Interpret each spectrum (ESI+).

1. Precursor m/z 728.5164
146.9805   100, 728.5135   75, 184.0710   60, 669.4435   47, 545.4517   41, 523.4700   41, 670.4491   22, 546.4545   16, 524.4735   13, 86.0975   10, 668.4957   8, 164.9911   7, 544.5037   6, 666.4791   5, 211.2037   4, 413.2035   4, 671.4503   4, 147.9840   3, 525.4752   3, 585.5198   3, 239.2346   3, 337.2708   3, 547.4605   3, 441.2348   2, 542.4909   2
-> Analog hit: PC 34:1 | [M+Na]+ | delta -54.0470 | -C4H6. That gives C38H76NO8P ([M+Na]+). The formula is firmer than the structure. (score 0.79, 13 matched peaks). Observed at 9.1 min.
Annotated peaks: 728.5135 = C38H76NNaO8P+ (precursor); 669.4435 = C35H67NaO8P+; 545.4517 = C33H62NaO4+; 441.2348 = C21H39NaO6P+; 413.2035 = C19H35NaO6P+

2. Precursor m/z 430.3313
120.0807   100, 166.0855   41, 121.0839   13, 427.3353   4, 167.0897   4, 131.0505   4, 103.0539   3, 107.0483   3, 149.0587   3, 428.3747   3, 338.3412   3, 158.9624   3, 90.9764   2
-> C27H44NO3+; most likely C27H43NO3 as [M+H]+. No structure assigned. Class: Carboxylic acids and derivatives. Confidence 0.99. Observed at 8.3 min.
Annotated peaks: 166.0855 = C9H12NO2+; 120.0807 = C8H10N+

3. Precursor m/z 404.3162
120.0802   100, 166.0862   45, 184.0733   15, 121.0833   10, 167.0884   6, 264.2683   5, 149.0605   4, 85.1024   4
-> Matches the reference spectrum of Phe-C16:0. Formula C25H41NO3, ion [M+H]+, structure CCCCCCCCCCCCCCCC(=O)NC(Cc1ccccc1)C(=O)O. The isomer FA 16:0 amide of phenylalanine fits about as well. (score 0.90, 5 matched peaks). Observed at 8.2 min.
Annotated peaks: 166.0862 = C9H12NO2+; 149.0605 = C9H9O2+; 120.0802 = C8H10N+

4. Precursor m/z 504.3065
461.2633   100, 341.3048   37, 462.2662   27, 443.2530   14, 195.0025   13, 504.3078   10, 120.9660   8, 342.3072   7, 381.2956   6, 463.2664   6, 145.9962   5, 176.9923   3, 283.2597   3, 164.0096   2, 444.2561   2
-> Lipid LPE 18:0 (C23H48NO7P, [M+Na]+), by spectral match. Branching and the place of the chain on the backbone are not determined. (lysophosphatidylethanolamine). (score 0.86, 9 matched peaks). Observed at 7.0 min.
Annotated peaks: 504.3078 = C23H48NNaO7P+ (precursor); 461.2633 = C21H43NaO7P+; 443.2530 = C21H41NaO6P+; 381.2956 = C21H42NaO4+; 341.3048 = C21H41O3+; 195.0025 = C3H9NaO6P+; 176.9923 = C3H7NaO5P+

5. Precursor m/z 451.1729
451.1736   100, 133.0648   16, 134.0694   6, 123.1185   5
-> The ion is C24H28NaO7+. Another ion of the same compound would help confirm this. Confidence 0.91. Observed at 5.2 min.
Annotated peaks: 451.1736 = C24H28NaO7+ (precursor); 133.0648 = C9H9O+

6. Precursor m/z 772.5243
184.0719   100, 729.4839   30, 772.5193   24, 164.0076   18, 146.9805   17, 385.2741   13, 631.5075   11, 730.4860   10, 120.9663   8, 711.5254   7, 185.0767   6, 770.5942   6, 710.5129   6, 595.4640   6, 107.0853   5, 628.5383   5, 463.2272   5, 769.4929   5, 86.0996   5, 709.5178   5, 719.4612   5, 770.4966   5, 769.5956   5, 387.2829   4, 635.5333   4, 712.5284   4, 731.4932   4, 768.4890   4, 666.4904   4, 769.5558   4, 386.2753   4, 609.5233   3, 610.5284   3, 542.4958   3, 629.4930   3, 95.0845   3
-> The ion is C43H76NNaO7P+. Class: Glycerophospholipids. Another ion of the same compound would help confirm this. Confidence 0.94. Observed at 8.5 min.
Annotated peaks: 772.5193 = C43H76NNaO7P+ (precursor); 729.4839 = C41H71NaO7P+; 635.5333 = C41H72NaO3+; 385.2741 = C25H37O3+; 184.0719 = C10H11NNaO+; 164.0076 = C2H8NNaO4P+; 107.0853 = C8H11+

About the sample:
Organism or sample type: Mus musculus
Mass spectrometer: impact
Preparation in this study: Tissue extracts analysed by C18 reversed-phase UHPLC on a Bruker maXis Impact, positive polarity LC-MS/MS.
Study design: Untargeted metabolomics of mouse reproductive tract tissue after vaginal colonization with GBS, Candida or Trichomonas. Tissues sampled are vagina, cervix and uterus at different days post colonization.
Material: vagina
Method: C18 RP-UHPLC positive maXis Impact
Treatment: Candida colonization
Accession: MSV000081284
